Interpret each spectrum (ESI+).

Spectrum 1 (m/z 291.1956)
67.0540[14](C5H7+)  69.0696[10](C5H9+)  79.0540[15](C6H7+)  81.0696[24](C6H9+)  91.0540[12](C7H7+)  93.0696[31](C7H9+)  95.0489[11](C6H7O+)  95.0853[25](C7H11+)  105.0697[15](C8H9+)  107.0853[23](C8H11+)  109.0646[12](C7H9O+)  109.1010[15](C8H13+)  117.0696[9](C9H9+)  119.0853[23](C9H11+)  121.1009[18](C9H13+)  123.0802[28](C8H11O+)  131.0853[15](C10H11+)  133.1010[16](C10H13+)  135.0802[14](C9H11O+)  135.1166[10](C10H15+)  137.0959[23](C9H13O+)  145.1009[14](C11H13+)  147.0802[10](C10H11O+)  147.1167[10](C11H15+)  149.0959[13](C10H13O+)  151.0751[15]  151.1116[11](C10H15O+)  161.0959[15](C11H13O+)  163.1115[10](C11H15O+)  165.0908[31]  171.1167[11](C13H15+)  175.1115[15]  245.1900[13](C17H25O+)  255.1742[14](C18H23O+)  273.1847[41](C18H25O2+)  291.1951[100](precursor)
Call: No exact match. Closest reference: FA 18:2;O3 ([M+H-2H2O]+ 293.2111), shifted by -2.0157 (-H2). Ion formula C18H27O3+. Treat the relationship as a lead only. Eluted at 9.4 min.

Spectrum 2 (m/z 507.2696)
69.0697[1]  71.0854[2](C5H11+)  81.0697[1]  83.0854[1]  85.1010[1]  93.0698[1]  95.0490[1]  95.0854[2](C7H11+)  97.1010[1]  107.0855[1]  109.1011[1]  115.0364[1]  120.9660[1]  121.1010[1]  123.1167[1]  125.0959[1]  133.1012[1]  135.1168[1]  137.0960[1]  176.9923[20](C3H7NaO5P+)  195.0028[43](C3H9NaO6P+)  195.1002[1]  239.2374[1]  269.0396[5](C6H15NaO8P+)  313.2735[31](C19H37O3+)  335.2189[1]  353.2661[3](C19H38NaO4+)  415.2216[9](C19H37NaO6P+)  433.2323[3](C19H39NaO7P+)  489.2584[5](C22H43NaO8P+)  507.2686[100](precursor)
Call: Lipid LPG 16:0 (C22H45O9P, [M+Na]+); chains and positions are not fixed. Eluted at 9.3 min.

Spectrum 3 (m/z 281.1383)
57.0697[33](C4H9+)  67.0539[58](C5H7+)  69.0696[71](C5H9+)  71.0851[37](C5H11+)  79.0539[44](C6H7+)  81.0695[100](C6H9+)  83.0852[34](C6H11+)  85.0644[37](C5H9O+)  93.0695[74](C7H9+)  95.0488[47](C6H7O+)  95.0852[90](C7H11+)  97.0644[39](C6H9O+)  105.0695[44](C8H9+)  107.0852[51](C8H11+)  109.0645[61](C7H9O+)  109.1009[72](C8H13+)  119.0852[53](C9H11+)  121.1008[44](C9H13+)  123.0801[46](C8H11O+)  125.0957[69](C8H13O+)  127.0386[58](C6H7O3+)  133.1008[48](C10H13+)  137.0594[33](C8H9O2+)  137.0957[47](C9H13O+)  139.1113[54](C9H15O+)  147.1164[32](C11H15+)  151.1115[40](C10H15O+)  157.1007[33](C12H13+)  159.0800[39](C11H11O+)  161.0958[35](C11H13O+)  169.0491[40](C8H9O4+)  235.0878[39]  235.1687[47]  249.1846[88]  263.1638[64]  263.2003[33]
Call: Likely formula C15H20O5 ([M+H]+, ion C15H21O5+). Eluted at 9.3 min.
Chance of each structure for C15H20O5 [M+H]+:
- Phaseic acid, CC(C=CC1(O)C2(C)COC1(C)CC(=O)C2)=CC(=O)O 0.16
- CC1=C2C(CC3(C)OC3CCC3(C)OC3C2O)OC1=O 0.04
- none of these 0.80

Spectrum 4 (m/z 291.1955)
57.0335[11]  67.0541[10]  79.0540[12](C6H7+)  81.0697[18](C6H9+)  91.0541[10](C7H7+)  93.0697[21](C7H9+)  95.0854[15](C7H11+)  105.0697[22](C8H9+)  107.0490[10](C7H7O+)  107.0854[18](C8H11+)  109.1011[9](C8H13+)  119.0854[53](C9H11+)  121.0647[8](C8H9O+)  121.1010[12](C9H13+)  123.0804[10](C8H11O+)  131.0854[14](C10H11+)  133.1011[27](C10H13+)  135.0804[14](C9H11O+)  143.0854[12](C11H11+)  145.1010[13](C11H13+)  147.0804[9](C10H11O+)  147.1167[10](C11H15+)  149.0960[11](C10H13O+)  157.1012[9](C12H13+)  161.0960[34](C11H13O+)  163.1116[16](C11H15O+)  173.1323[17](C13H17+)  175.1116[13](C12H15O+)  179.1066[9]  183.1167[15]  219.1378[9](C14H19O2+)  245.1899[26](C17H25O+)  255.1741[15](C18H23O+)  263.2003[17]  273.1846[100](C18H25O2+)  291.1951[92](precursor)
Call: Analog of 8-[3-oxo-2-[(E)-pent-2-enyl]cyclopenten-1-yl]octanoic acid (CCC=CCC1=C(CCCCCCCC(=O)O)CCC1=O); mass difference -2.0157, -H2. Ion C18H27O3+, neutral C18H26O3. Reads as two fewer hydrogens (one more ring or double bond). The scaffold is a hypothesis. Eluted at 9.1 min.

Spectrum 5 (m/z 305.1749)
67.0540[30](C5H7+)  79.0539[27](C6H7+)  81.0696[38](C6H9+)  85.0645[27](C5H9O+)  91.0540[23](C7H7+)  93.0696[35](C7H9+)  95.0488[20](C6H7O+)  95.0852[29](C7H11+)  105.0696[31](C8H9+)  107.0852[34](C8H11+)  109.0646[28](C7H9O+)  109.1010[23](C8H13+)  119.0852[31](C9H11+)  121.0645[16](C8H9O+)  121.1010[19](C9H13+)  123.0801[22](C8H11O+)  125.0958[20](C8H13O+)  131.0853[22](C10H11+)  133.1009[20](C10H13+)  135.0803[35](C9H11O+)  137.0596[16](C8H9O2+)  145.1009[29](C11H13+)  147.0802[26](C10H11O+)  149.0596[16](C9H9O2+)  149.0959[29](C10H13O+)  161.0595[55](C10H9O2+)  161.0959[32](C11H13O+)  163.0753[18](C10H11O2+)  163.1116[18](C11H15O+)  175.1115[16](C12H15O+)  189.0907[18](C12H13O2+)  231.1377[89](C15H19O2+)  259.1690[25](C17H23O2+)  273.1847[53]  287.1640[100](C18H23O3+)  305.1742[77](precursor)
Call: The ion is C18H25O4+. Eluted at 9.4 min.

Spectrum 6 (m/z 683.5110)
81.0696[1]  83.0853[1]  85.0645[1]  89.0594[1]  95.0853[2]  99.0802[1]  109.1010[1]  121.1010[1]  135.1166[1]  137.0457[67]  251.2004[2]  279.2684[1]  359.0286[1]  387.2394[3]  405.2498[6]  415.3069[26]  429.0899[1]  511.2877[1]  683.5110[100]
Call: Unassigned. Eluted at 9.3 min.

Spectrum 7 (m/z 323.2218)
67.0540[14](C5H7+)  69.0696[12](C5H9+)  79.0539[15](C6H7+)  81.0695[38](C6H9+)  91.0540[11](C7H7+)  93.0696[24](C7H9+)  95.0852[23](C7H11+)  97.0644[10](C6H9O+)  97.1008[10](C7H13+)  99.0801[19](C6H11O+)  105.0695[15](C8H9+)  107.0852[20](C8H11+)  109.0645[31](C7H9O+)  109.1009[17](C8H13+)  111.0802[10](C7H11O+)  119.0852[18](C9H11+)  121.0645[11](C8H9O+)  121.1009[21](C9H13+)  123.0801[21](C8H11O+)  125.0958[11](C8H13O+)  131.0853[11](C10H11+)  133.1008[16](C10H13+)  135.0801[10](C9H11O+)  135.1165[15](C10H15+)  137.0958[15](C9H13O+)  145.1008[12](C11H13+)  149.0958[13](C10H13O+)  161.0958[11](C11H13O+)  163.1115[11](C11H15O+)  165.0907[10](C10H13O2+)  245.1898[17](C17H25O+)  263.2002[21](C17H27O2+)  273.1845[58](C18H25O2+)  291.1950[98](C18H27O3+)  305.2107[19](C19H29O3+)  323.2195[100](precursor)
Call: The ion is C19H31O4+. Eluted at 9.3 min.

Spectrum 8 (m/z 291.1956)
67.0541[7](C5H7+)  69.0698[5](C5H9+)  79.0541[8](C6H7+)  81.0697[8](C6H9+)  91.0541[8](C7H7+)  93.0698[13](C7H9+)  95.0854[10](C7H11+)  105.0698[13](C8H9+)  107.0854[11](C8H11+)  109.1011[7](C8H13+)  117.0697[6](C9H9+)  119.0854[15](C9H11+)  121.1010[7](C9H13+)  131.0854[9](C10H11+)  133.0647[6](C9H9O+)  133.1011[15](C10H13+)  135.0804[6]  137.0959[5]  143.0854[6](C11H11+)  145.1011[13](C11H13+)  147.0803[10](C10H11O+)  147.1167[7](C11H15+)  149.0960[6]  157.1011[9](C12H13+)  159.1167[7](C12H15+)  161.0960[45](C11H13O+)  161.1324[5](C12H17+)  165.0909[6]  171.1167[6](C13H15+)  175.1116[8](C12H15O+)  189.1272[4](C13H17O+)  227.1791[7](C17H23+)  245.1897[22](C17H25O+)  255.1741[9](C18H23O+)  273.1846[100](C18H25O2+)  291.1950[21](precursor)
Call: Level 3: related to the [M+H]+ ion of parthenolide, C=C1C(=O)OC2C1CCC(C)=CCCC1(C)OC21, with +C3H6 (+42.0470 Da). So [M+H]+ of C18H26O3. The link is tentative. Co-elutes with scan 7, which gives this ion as a fragment: possibly formed in the source. Eluted at 9.3 min.

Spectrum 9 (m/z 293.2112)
67.0539[21](C5H7+)  69.0696[17](C5H9+)  71.0852[11](C5H11+)  79.0539[11](C6H7+)  81.0695[34](C6H9+)  83.0852[11](C6H11+)  85.0645[8](C5H9O+)  91.0539[12](C7H7+)  93.0696[20](C7H9+)  95.0488[25](C6H7O+)  95.0852[35](C7H11+)  97.0645[10](C6H9O+)  99.0801[9](C6H11O+)  105.0696[12](C8H9+)  107.0853[21](C8H11+)  109.0646[13](C7H9O+)  109.1009[22](C8H13+)  119.0852[17](C9H11+)  121.1009[15](C9H13+)  123.0801[16](C8H11O+)  125.0959[8](C8H13O+)  131.0853[12](C10H11+)  133.1009[13](C10H13+)  135.0802[9](C9H11O+)  135.1166[10](C10H15+)  137.0959[22](C9H13O+)  145.1010[13](C11H13+)  147.1165[11](C11H15+)  149.0959[18](C10H13O+)  151.1115[40](C10H15O+)  159.1167[9](C12H15+)  163.1116[14](C11H15O+)  177.1272[13](C12H17O+)  257.1897[9](C18H25O+)  275.2004[40](C18H27O2+)  293.2109[100](precursor)
Call: The ion is C18H29O3+. Class: Fatty Acyls. Eluted at 9.4 min.

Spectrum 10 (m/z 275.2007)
57.0698[4](C4H9+)  67.0541[9](C5H7+)  69.0697[11](C5H9+)  79.0540[10](C6H7+)  81.0697[13](C6H9+)  91.0541[12](C7H7+)  93.0697[13](C7H9+)  95.0490[6](C6H7O+)  95.0853[14](C7H11+)  105.0697[19](C8H9+)  107.0490[5](C7H7O+)  107.0854[12](C8H11+)  109.0647[5](C7H9O+)  109.1010[9](C8H13+)  111.0803[21](C7H11O+)  117.0697[6](C9H9+)  119.0854[18](C9H11+)  121.1010[10](C9H13+)  123.0803[11](C8H11O+)  131.0854[9](C10H11+)  133.1011[20](C10H13+)  135.0803[15](C9H11O+)  135.1167[7](C10H15+)  137.0960[8](C9H13O+)  145.1011[12](C11H13+)  147.1167[16](C11H15+)  149.0960[7](C10H13O+)  159.1167[10](C12H15+)  161.0960[6](C11H13O+)  161.1324[5](C12H17+)  163.1116[8](C11H15O+)  173.1324[8](C13H17+)  181.1222[9](C11H17O2+)  191.1429[84](C13H19O+)  257.1898[13](C18H25O+)  275.2003[100](precursor)
Call: The ion is C18H27O2+. Eluted at 9.3 min.

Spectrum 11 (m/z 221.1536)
55.0542[3](C4H7+)  67.0541[1]  69.0697[7](C5H9+)  79.0541[1]  81.0697[3](C6H9+)  83.0853[3](C6H11+)  85.0282[5](C4H5O2+)  93.0697[3](C7H9+)  95.0853[4](C7H11+)  105.0697[5](C8H9+)  107.0854[3](C8H11+)  109.0647[4](C7H9O+)  109.1011[2](C8H13+)  111.0803[1]  119.0854[9](C9H11+)  121.1010[4](C9H13+)  123.0803[6](C8H11O+)  123.1167[2](C9H15+)  125.0596[1]  133.1011[18](C10H13+)  135.1167[3](C10H15+)  137.0960[2](C9H13O+)  137.1323[2]  145.1010[4](C11H13+)  147.0803[1]  147.1167[1]  151.0752[20](C9H11O2+)  159.1167[2](C12H15+)  161.1323[40](C12H17+)  163.1116[3](C11H15O+)  165.0909[5](C10H13O2+)  175.1479[3](C13H19+)  179.1428[5](C12H19O+)  185.1323[2](C14H17+)  203.1429[3](C14H19O+)  221.1534[100](precursor)
Call: The ion is C14H21O2+. Eluted at 9.2 min.

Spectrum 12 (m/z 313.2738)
67.0539[6](C5H7+)  69.0696[6](C5H9+)  71.0489[1]  71.0852[24](C5H11+)  79.0539[1]  81.0695[9](C6H9+)  83.0851[8](C6H11+)  85.0645[1]  85.1008[16](C6H13+)  89.0594[1]  93.0695[1](C7H9+)  95.0852[13](C7H11+)  97.1008[7](C7H13+)  99.1164[1]  103.0750[1](C5H11O2+)  105.0696[1]  107.0852[1](C8H11+)  109.1009[8](C8H13+)  111.0801[1]  111.1165[1](C8H15+)  119.0851[1]  121.1009[1]  123.1165[3](C9H15+)  125.0958[4](C8H13O+)  131.0853[1]  133.1012[1]  135.1166[1]  137.1321[1](C10H17+)  145.1007[1]  147.1163[1]  149.1327[1]  189.1118[2]  239.2366[2](C16H31O+)  257.2474[2](C16H33O2+)  298.2734[1]  313.2733[100](precursor)
Call: The ion is C19H37O3+. Eluted at 9.4 min.

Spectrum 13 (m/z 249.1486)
55.0542[5](C4H7+)  69.0698[12](C5H9+)  81.0697[9](C6H9+)  83.0854[3]  85.0283[4]  93.0698[6](C7H9+)  95.0854[12](C7H11+)  105.0698[5](C8H9+)  107.0854[4]  109.0647[6](C7H9O+)  111.0440[3]  113.0232[17](C5H5O3+)  119.0855[5](C9H11+)  121.1011[29](C9H13+)  123.0440[4](C7H7O2+)  123.0804[11](C8H11O+)  137.0597[8](C8H9O2+)  137.1324[7](C10H17+)  145.1012[4]  147.0804[5](C10H11O+)  151.0754[10](C9H11O2+)  161.0597[11](C10H9O2+)  161.0961[3]  161.1324[4]  162.0675[9]  163.0754[5](C10H11O2+)  175.0753[20](C11H11O2+)  179.0702[82](C10H11O3+)  185.1324[5](C14H17+)  189.0909[6](C12H13O2+)  189.1273[6](C13H17O+)  193.0859[8](C11H13O3+)  203.1431[6](C14H19O+)  213.1273[8](C15H17O+)  231.1379[100](C15H19O2+)  249.1485[44](precursor)
Call: Likely formula C15H20O3 ([M+H]+, ion C15H21O3+). Eluted at 9.4 min.

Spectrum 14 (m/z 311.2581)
67.0539[18](C5H7+)  69.0696[20](C5H9+)  71.0489[2]  71.0852[100](C5H11+)  79.0538[2]  81.0695[35](C6H9+)  83.0851[33](C6H11+)  85.0644[3]  85.1008[60](C6H13+)  89.0593[6]  93.0695[4](C7H9+)  95.0488[2]  95.0852[53](C7H11+)  97.0644[2]  97.1008[19](C7H13+)  99.0800[4]  99.1165[2]  103.0750[3]  105.0696[2]  107.0852[3]  109.1009[29](C8H13+)  111.0801[2]  111.1165[4](C8H15+)  117.0905[2]  119.0851[3]  121.1009[3]  123.1165[12](C9H15+)  125.0958[4]  133.1009[2]  135.1165[3]  137.1321[5](C10H17+)  149.1320[2]  221.2260[2]  239.2365[10](C16H31O+)  257.2472[11](C16H33O2+)  271.1325[2]
Call: The ion is C19H35O3+. Eluted at 9.2 min.

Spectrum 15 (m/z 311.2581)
67.0539[17](C5H7+)  69.0696[41](C5H9+)  71.0488[2](C4H7O+)  71.0852[8](C5H11+)  79.0539[6](C6H7+)  81.0695[30](C6H9+)  83.0487[2](C5H7O+)  83.0851[36](C6H11+)  85.0645[3](C5H9O+)  85.1008[5](C6H13+)  93.0695[12](C7H9+)  95.0852[27](C7H11+)  97.0644[6](C6H9O+)  97.1008[24](C7H13+)  99.0802[2](C6H11O+)  107.0852[11](C8H11+)  109.1009[15](C8H13+)  111.0801[7](C7H11O+)  111.1164[6](C8H15+)  119.0852[2](C9H11+)  121.1008[18](C9H13+)  123.1165[9](C9H15+)  125.0958[4](C8H13O+)  131.0853[2](C10H11+)  133.1008[2](C10H13+)  135.1165[15](C10H15+)  137.1321[5](C10H17+)  139.1114[4](C9H15O+)  149.1321[7](C11H17+)  153.1271[2](C10H17O+)  163.1478[3](C12H19+)  219.2104[6](C16H27+)  237.2208[6](C16H29O+)  275.2002[2]  293.2110[2]  311.2576[100](precursor)
Call: The ion is C19H35O3+. Class: Glycerolipids. Eluted at 9.2 min.

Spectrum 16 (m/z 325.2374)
67.0539[36](C5H7+)  69.0695[68](C5H9+)  79.0538[24](C6H7+)  81.0695[51](C6H9+)  83.0487[11](C5H7O+)  83.0851[30](C6H11+)  91.0538[11](C7H7+)  93.0695[53](C7H9+)  95.0851[62](C7H11+)  97.0645[17](C6H9O+)  97.1008[22](C7H13+)  107.0851[46](C8H11+)  109.1008[48](C8H13+)  111.0800[11](C7H11O+)  119.0851[15](C9H11+)  121.1007[73](C9H13+)  123.0799[12](C8H11O+)  123.1164[23](C9H15+)  125.0957[19](C8H13O+)  133.1008[11](C10H13+)  135.0800[10](C9H11O+)  135.1165[42](C10H15+)  137.0958[10](C9H13O+)  139.1113[77](C9H15O+)  145.1008[12](C11H13+)  149.0957[10](C10H13O+)  149.1321[21](C11H17+)  155.1063[10]  205.1947[52]  215.1790[16]  233.1896[16]  251.2000[14]  261.8942[12]  275.2000[17]  307.2261[12](C19H31O3+)  325.2367[100](precursor)
Call: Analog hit: FA 18:2;O | [M+H]+ | delta +27.9949 | +CO. Likely C19H32O4, observed as [M+H]+. Treat the relationship as a lead only. Eluted at 9.4 min.

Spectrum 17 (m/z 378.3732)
67.0540[1]  69.0696[1](C5H9+)  72.0805[36](C4H10N+)  81.0696[1]  83.0852[1]  86.0961[22](C5H12N+)  95.0852[1]  97.1009[1]  100.1118[22](C6H14N+)  109.1010[1]  154.1587[2](C10H20N+)  196.2057[2](C13H26N+)  210.2213[23](C14H28N+)  266.2837[1]  378.3727[100](precursor)
Call: Ion formula probably C25H48NO+. Eluted at 9.2 min.

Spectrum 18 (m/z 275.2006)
67.0539[9](C5H7+)  69.0695[8](C5H9+)  79.0538[9](C6H7+)  81.0695[15](C6H9+)  91.0538[13](C7H7+)  93.0695[14](C7H9+)  95.0487[6](C6H7O+)  95.0851[13](C7H11+)  105.0695[20](C8H9+)  107.0487[5](C7H7O+)  107.0851[11](C8H11+)  109.1008[8](C8H13+)  117.0694[6](C9H9+)  119.0851[21](C9H11+)  121.0644[5](C8H9O+)  121.1007[8](C9H13+)  123.0800[6](C8H11O+)  131.0852[11](C10H11+)  133.1008[20](C10H13+)  135.0799[8](C9H11O+)  135.1163[5](C10H15+)  137.0593[8](C8H9O2+)  137.0956[6](C9H13O+)  145.1007[11](C11H13+)  147.1163[16](C11H15+)  149.0956[7](C10H13O+)  157.1007[5](C12H13+)  159.1164[10](C12H15+)  161.1320[6](C12H17+)  163.1113[7](C11H15O+)  173.1318[5](C13H17+)  177.1267[6](C12H17O+)  233.1530[5](C15H21O2+)  239.1789[6](C18H23+)  257.1893[13](C18H25O+)  275.1999[100](precursor)
Call: The ion is C18H27O2+. Eluted at 9.5 min.

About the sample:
Acquired on: Orbitrap Fusion Lumos
Study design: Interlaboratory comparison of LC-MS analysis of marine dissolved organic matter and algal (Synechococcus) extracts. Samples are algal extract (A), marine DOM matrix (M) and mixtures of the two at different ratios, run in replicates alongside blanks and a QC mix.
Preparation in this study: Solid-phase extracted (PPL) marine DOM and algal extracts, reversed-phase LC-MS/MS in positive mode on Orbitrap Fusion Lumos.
Material: algal extract
Method: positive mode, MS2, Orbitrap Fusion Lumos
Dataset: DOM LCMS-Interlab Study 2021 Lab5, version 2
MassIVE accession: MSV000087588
